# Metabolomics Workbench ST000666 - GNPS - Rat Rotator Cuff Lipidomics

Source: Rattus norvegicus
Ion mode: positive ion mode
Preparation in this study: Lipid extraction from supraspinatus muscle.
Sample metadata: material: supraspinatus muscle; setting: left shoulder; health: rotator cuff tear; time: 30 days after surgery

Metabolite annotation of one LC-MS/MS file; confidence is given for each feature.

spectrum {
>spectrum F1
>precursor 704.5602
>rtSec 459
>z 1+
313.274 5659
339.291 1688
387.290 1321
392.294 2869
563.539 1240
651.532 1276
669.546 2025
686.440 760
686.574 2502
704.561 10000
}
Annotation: Ion C39H79NO7P+, likely [M+H]+ of C39H78NO7P; structure open. Likely class: Glycerophospholipids.
Annotated peaks: 704.561 precursor | 651.532 C36H76O7P+ loss of C3H3N | 563.539 C37H71O3+ | 392.294 C20H43NO4P+ | 387.290 C25H39O3+ | 339.291 C21H39O3+ | 313.274 C19H37O3+

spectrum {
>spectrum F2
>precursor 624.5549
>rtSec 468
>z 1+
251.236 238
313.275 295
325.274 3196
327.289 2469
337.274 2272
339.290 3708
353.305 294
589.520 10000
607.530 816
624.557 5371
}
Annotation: Lipid: DG 35:2 (C38H70O5, [M+NH4]+).
Annotated peaks: 624.557 precursor | 607.530 C38H71O5+ loss of NH3 | 589.520 C38H69O4+ loss of H2O + NH3 | 339.290 C21H39O3+ | 337.274 C21H37O3+ | 327.289 C20H39O3+ | 325.274 C20H37O3+

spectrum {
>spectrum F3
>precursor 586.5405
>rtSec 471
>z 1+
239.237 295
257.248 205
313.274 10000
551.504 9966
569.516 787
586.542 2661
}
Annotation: Lipid: DG 16:0_16:0 (C35H68O5, [M+NH4]+).
Annotated peaks: 586.542 precursor | 569.516 C35H69O5+ loss of NH3 | 551.504 C35H67O4+ loss of H2O + NH3 | 313.274 C19H37O3+

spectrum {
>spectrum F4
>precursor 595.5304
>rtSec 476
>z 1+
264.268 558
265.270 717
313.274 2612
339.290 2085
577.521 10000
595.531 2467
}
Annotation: Best ion formula, uncertain: C37H71O5+.
Annotated peaks: 595.531 precursor | 577.521 C37H69O4+ loss of H2O | 339.290 C21H39O3+ | 313.274 C19H37O3+

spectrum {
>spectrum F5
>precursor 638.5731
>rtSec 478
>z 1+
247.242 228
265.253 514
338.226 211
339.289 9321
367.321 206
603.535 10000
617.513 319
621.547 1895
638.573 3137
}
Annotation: Level 3: DG 18:1_18:1 | C39H72O5 | [M+NH4]+.
Annotated peaks: 638.573 precursor | 621.547 C39H73O5+ loss of NH3 | 603.535 C39H71O4+ loss of H2O + NH3 | 339.289 C21H39O3+ | 265.253 C18H33O+

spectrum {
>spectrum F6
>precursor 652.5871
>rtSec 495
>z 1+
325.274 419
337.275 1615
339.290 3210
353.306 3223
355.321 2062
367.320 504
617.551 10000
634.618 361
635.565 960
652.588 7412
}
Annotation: diacylglycerol; DG 37:2; C40H74O5; [M+NH4]+.
Annotated peaks: 652.588 precursor | 635.565 C40H75O5+ loss of NH3 | 617.551 C40H73O4+ loss of H2O + NH3 | 367.320 C23H43O3+ | 355.321 C22H43O3+ | 353.306 C22H41O3+ | 339.290 C21H39O3+ | 337.275 C21H37O3+ | 325.274 C20H37O3+

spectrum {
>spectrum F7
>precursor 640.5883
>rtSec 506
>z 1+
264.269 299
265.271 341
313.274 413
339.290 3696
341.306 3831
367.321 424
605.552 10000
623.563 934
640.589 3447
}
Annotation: Head-group and chain ions give diacylglycerol: DG 18:0_18:1, C39H74O5, [M+NH4]+.
Annotated peaks: 640.589 precursor | 623.563 C39H75O5+ loss of NH3 | 605.552 C39H73O4+ loss of H2O + NH3 | 367.321 C23H43O3+ | 341.306 C21H41O3+ | 339.290 C21H39O3+ | 313.274 C19H37O3+

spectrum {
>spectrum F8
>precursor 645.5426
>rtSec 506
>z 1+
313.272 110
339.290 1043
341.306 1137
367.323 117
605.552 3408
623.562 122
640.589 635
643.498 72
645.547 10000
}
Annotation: Ion C39H74NaO5+, likely [M+Na]+ of C39H74O5; structure open. Likely class: Glycerolipids.
Annotated peaks: 645.547 precursor | 605.552 C39H73O4+ loss of HNaO | 341.306 C21H41O3+ | 339.290 C21H39O3+

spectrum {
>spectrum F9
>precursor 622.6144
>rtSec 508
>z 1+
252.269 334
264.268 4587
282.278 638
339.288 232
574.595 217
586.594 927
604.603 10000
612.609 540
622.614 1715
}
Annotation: [M+H]+ of Cer 18:1;O2/22:0, C40H79NO3 (rule-based lipid annotation).
Annotated peaks: 622.614 precursor | 604.603 C40H78NO2+ loss of H2O | 586.594 C40H76NO+ loss of 2 H2O | 264.268 C18H34N+

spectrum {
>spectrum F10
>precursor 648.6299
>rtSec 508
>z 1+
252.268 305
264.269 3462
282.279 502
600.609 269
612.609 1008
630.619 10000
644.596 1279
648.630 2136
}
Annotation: [M+H]+ of Cer 18:1;O2/24:1, C42H81NO3 (rule-based lipid annotation).
Annotated peaks: 648.630 precursor | 630.619 C42H80NO2+ loss of H2O | 612.609 C42H78NO+ loss of 2 H2O | 282.279 C18H36NO+ | 264.269 C18H34N+

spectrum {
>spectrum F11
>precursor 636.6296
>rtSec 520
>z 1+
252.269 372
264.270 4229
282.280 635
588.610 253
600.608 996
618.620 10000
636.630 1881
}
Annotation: Level 3: Cer 18:1;O2/23:0 | C41H81NO3 | [M+H]+.
Annotated peaks: 636.630 precursor | 618.620 C41H80NO2+ loss of H2O | 600.608 C41H78NO+ loss of 2 H2O | 282.280 C18H36NO+ | 264.270 C18H34N+

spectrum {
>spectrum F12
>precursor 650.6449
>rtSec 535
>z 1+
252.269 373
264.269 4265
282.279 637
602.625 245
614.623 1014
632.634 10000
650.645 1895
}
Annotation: Fragments are those of a ceramide. Mass fits Cer 18:1;O2/24:0, C42H83NO3, as [M+H]+.
Annotated peaks: 650.645 precursor | 632.634 C42H82NO2+ loss of H2O | 614.623 C42H80NO+ loss of 2 H2O | 282.279 C18H36NO+ | 264.269 C18H34N+

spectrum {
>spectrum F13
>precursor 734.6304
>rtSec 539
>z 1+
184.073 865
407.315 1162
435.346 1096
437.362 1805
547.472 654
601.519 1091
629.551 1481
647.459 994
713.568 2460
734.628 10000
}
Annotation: triacylglycerol; TG 42:3; C45H80O6; [M+NH4]+. Sum composition; the individual chains are not resolved.
Annotated peaks: 734.628 precursor | 629.551 C41H73O4+ | 601.519 C39H69O4+ | 547.472 C35H63O4+ | 437.362 C27H49O4+ | 435.346 C27H47O4+ | 407.315 C25H43O4+

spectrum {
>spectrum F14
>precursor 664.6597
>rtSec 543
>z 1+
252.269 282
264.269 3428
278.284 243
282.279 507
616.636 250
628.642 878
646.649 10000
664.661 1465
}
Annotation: Lipid: Cer 18:1;O2/25:0 (C43H85NO3, [M+H]+).
Annotated peaks: 664.661 precursor | 646.649 C43H84NO2+ loss of H2O | 628.642 C43H82NO+ loss of 2 H2O | 282.279 C18H36NO+ | 264.269 C18H34N+

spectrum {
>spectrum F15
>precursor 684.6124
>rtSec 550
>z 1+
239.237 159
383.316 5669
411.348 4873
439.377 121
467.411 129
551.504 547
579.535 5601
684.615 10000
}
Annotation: Level 3: TG 38:0 | C41H78O6 | [M+NH4]+.
Annotated peaks: 684.615 precursor | 579.535 C37H71O4+ | 551.504 C35H67O4+ | 411.348 C25H47O4+ | 383.316 C23H43O4+

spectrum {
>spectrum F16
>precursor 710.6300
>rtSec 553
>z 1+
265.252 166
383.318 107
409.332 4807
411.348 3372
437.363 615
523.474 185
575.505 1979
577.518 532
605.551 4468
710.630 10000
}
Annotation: [M+NH4]+ of TG 40:1, C43H80O6 (rule-based lipid annotation). Only the total of carbons and double bonds is known.
Annotated peaks: 710.630 precursor | 605.551 C39H73O4+ | 577.518 C37H69O4+ | 437.363 C27H49O4+ | 411.348 C25H47O4+ | 409.332 C25H45O4+

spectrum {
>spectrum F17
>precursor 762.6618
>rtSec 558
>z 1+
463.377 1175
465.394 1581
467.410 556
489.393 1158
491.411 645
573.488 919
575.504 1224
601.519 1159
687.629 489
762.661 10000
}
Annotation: [M+NH4]+ of TG 44:3, C47H84O6 (rule-based lipid annotation).
Annotated peaks: 762.661 precursor | 687.629 C45H83O4+ loss of C2H5NO2 | 601.519 C39H69O4+ | 575.504 C37H67O4+ | 573.488 C37H65O4+ | 491.411 C31H55O4+ | 489.393 C31H53O4+ | 467.410 C29H55O4+ | 465.394 C29H53O4+ | 463.377 C29H51O4+

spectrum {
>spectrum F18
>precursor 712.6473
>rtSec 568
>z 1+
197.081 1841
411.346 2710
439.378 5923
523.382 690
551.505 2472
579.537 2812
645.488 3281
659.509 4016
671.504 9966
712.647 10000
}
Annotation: Lipid: TG 40:0 (C43H82O6, [M+NH4]+).
Annotated peaks: 712.647 precursor | 579.537 C37H71O4+ | 551.505 C35H67O4+ | 439.378 C27H51O4+ | 411.346 C25H47O4+ | 197.081 C10H13O4+

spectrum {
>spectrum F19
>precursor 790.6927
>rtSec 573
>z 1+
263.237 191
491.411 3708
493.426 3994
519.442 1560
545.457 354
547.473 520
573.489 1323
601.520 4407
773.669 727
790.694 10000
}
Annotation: Lipid: TG 46:3 (C49H88O6, [M+NH4]+).
Annotated peaks: 790.694 precursor | 773.669 C49H89O6+ loss of NH3 | 601.520 C39H69O4+ | 573.489 C37H65O4+ | 547.473 C35H63O4+ | 545.457 C35H61O4+ | 519.442 C33H59O4+ | 493.426 C31H57O4+ | 491.411 C31H55O4+ | 263.237 C18H31O+

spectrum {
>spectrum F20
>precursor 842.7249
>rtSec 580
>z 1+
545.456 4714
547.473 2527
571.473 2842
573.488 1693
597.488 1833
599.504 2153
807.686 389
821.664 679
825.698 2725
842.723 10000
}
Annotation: triacylglycerol; TG 50:5; C53H92O6; [M+NH4]+.
Annotated peaks: 842.723 precursor | 825.698 C53H93O6+ loss of NH3 | 807.686 C53H91O5+ loss of H2O + NH3 | 599.504 C39H67O4+ | 597.488 C39H65O4+ | 573.488 C37H65O4+ | 571.473 C37H63O4+ | 547.473 C35H63O4+ | 545.456 C35H61O4+

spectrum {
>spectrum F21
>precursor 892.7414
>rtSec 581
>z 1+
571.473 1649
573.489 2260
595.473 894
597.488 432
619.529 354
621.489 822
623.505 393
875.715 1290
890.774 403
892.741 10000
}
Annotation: triacylglycerol; TG 54:8; C57H94O6; [M+NH4]+.
Annotated peaks: 892.741 precursor | 875.715 C57H95O6+ loss of NH3 | 623.505 C41H67O4+ | 621.489 C41H65O4+ | 619.529 C39H71O5+ | 597.488 C39H65O4+ | 595.473 C39H63O4+ | 573.489 C37H65O4+ | 571.473 C37H63O4+

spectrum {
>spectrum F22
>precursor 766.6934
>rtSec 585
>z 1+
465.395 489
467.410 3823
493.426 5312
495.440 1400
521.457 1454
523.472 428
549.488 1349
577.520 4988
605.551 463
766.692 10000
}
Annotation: Lipid: TG 44:1 (C47H88O6, [M+NH4]+). Only the total of carbons and double bonds is known.
Annotated peaks: 766.692 precursor | 605.551 C39H73O4+ | 577.520 C37H69O4+ | 549.488 C35H65O4+ | 523.472 C33H63O4+ | 521.457 C33H61O4+ | 495.440 C31H59O4+ | 493.426 C31H57O4+ | 467.410 C29H55O4+ | 465.395 C29H53O4+

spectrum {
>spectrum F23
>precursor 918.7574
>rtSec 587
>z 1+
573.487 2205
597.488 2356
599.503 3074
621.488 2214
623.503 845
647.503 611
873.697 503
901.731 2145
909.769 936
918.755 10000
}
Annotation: triacylglycerol; TG 56:9; C59H96O6; [M+NH4]+.
Annotated peaks: 918.755 precursor | 901.731 C59H97O6+ loss of NH3 | 873.697 C57H93O6+ loss of C2H7N | 647.503 C43H67O4+ | 623.503 C41H67O4+ | 621.488 C41H65O4+ | 599.503 C39H67O4+ | 597.488 C39H65O4+ | 573.487 C37H65O4+

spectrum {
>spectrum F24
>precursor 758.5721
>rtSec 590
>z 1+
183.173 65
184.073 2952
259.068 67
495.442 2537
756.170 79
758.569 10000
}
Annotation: [M+H]+ of PC 34:2, C42H80NO8P (rule-based lipid annotation).
Annotated peaks: 758.569 precursor | 495.442 C31H59O4+ | 184.073 C5H15NO4P+

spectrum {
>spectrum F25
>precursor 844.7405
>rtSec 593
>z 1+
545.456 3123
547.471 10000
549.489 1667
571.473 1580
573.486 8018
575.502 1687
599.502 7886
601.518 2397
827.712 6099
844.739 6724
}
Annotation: Lipid: TG 50:4 (C53H94O6, [M+NH4]+).
Annotated peaks: 844.739 precursor | 827.712 C53H95O6+ loss of NH3 | 601.518 C39H69O4+ | 599.502 C39H67O4+ | 575.502 C37H67O4+ | 573.486 C37H65O4+ | 571.473 C37H63O4+ | 549.489 C35H65O4+ | 547.471 C35H63O4+ | 545.456 C35H61O4+

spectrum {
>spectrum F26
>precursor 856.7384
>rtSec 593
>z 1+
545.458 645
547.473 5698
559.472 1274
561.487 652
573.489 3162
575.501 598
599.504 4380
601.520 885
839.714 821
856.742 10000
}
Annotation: Level 3: TG 51:5 | C54H94O6 | [M+NH4]+.
Annotated peaks: 856.742 precursor | 839.714 C54H95O6+ loss of NH3 | 601.520 C39H69O4+ | 599.504 C39H67O4+ | 573.489 C37H65O4+ | 561.487 C36H65O4+ | 559.472 C36H63O4+ | 547.473 C35H63O4+ | 545.458 C35H61O4+

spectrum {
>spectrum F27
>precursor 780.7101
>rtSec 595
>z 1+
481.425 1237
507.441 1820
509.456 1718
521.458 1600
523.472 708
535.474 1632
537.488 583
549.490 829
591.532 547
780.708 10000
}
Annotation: triacylglycerol; TG 45:1; C48H90O6; [M+NH4]+.
Annotated peaks: 780.708 precursor | 591.532 C38H71O4+ | 549.490 C35H65O4+ | 537.488 C34H65O4+ | 535.474 C34H63O4+ | 523.472 C33H63O4+ | 521.458 C33H61O4+ | 509.456 C32H61O4+ | 507.441 C32H59O4+ | 481.425 C30H57O4+

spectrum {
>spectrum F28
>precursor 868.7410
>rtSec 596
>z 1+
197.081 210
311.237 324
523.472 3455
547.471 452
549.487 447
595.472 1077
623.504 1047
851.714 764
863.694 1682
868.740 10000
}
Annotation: Lipid: TG 52:6 (C55H94O6, [M+NH4]+).
Annotated peaks: 868.740 precursor | 851.714 C55H95O6+ loss of NH3 | 623.504 C41H67O4+ | 595.472 C39H63O4+ | 549.487 C35H65O4+ | 547.471 C35H63O4+ | 523.472 C33H63O4+ | 311.237 C22H31O+ | 197.081 C10H13O4+

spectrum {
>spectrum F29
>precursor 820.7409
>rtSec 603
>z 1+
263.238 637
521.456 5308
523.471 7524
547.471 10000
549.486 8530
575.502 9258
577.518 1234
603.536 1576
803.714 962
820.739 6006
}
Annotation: Lipid: TG 48:2 (C51H94O6, [M+NH4]+).
Annotated peaks: 820.739 precursor | 803.714 C51H95O6+ loss of NH3 | 603.536 C39H71O4+ | 577.518 C37H69O4+ | 575.502 C37H67O4+ | 549.486 C35H65O4+ | 547.471 C35H63O4+ | 523.471 C33H63O4+ | 521.456 C33H61O4+ | 263.238 C18H31O+

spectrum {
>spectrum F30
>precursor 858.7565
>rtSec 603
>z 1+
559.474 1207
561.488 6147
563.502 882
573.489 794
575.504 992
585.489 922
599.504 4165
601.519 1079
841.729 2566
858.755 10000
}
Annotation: triacylglycerol; TG 51:4; C54H96O6; [M+NH4]+. Only the total of carbons and double bonds is known.
Annotated peaks: 858.755 precursor | 841.729 C54H97O6+ loss of NH3 | 601.519 C39H69O4+ | 599.504 C39H67O4+ | 585.489 C38H65O4+ | 575.504 C37H67O4+ | 573.489 C37H65O4+ | 563.502 C36H67O4+ | 561.488 C36H65O4+ | 559.474 C36H63O4+
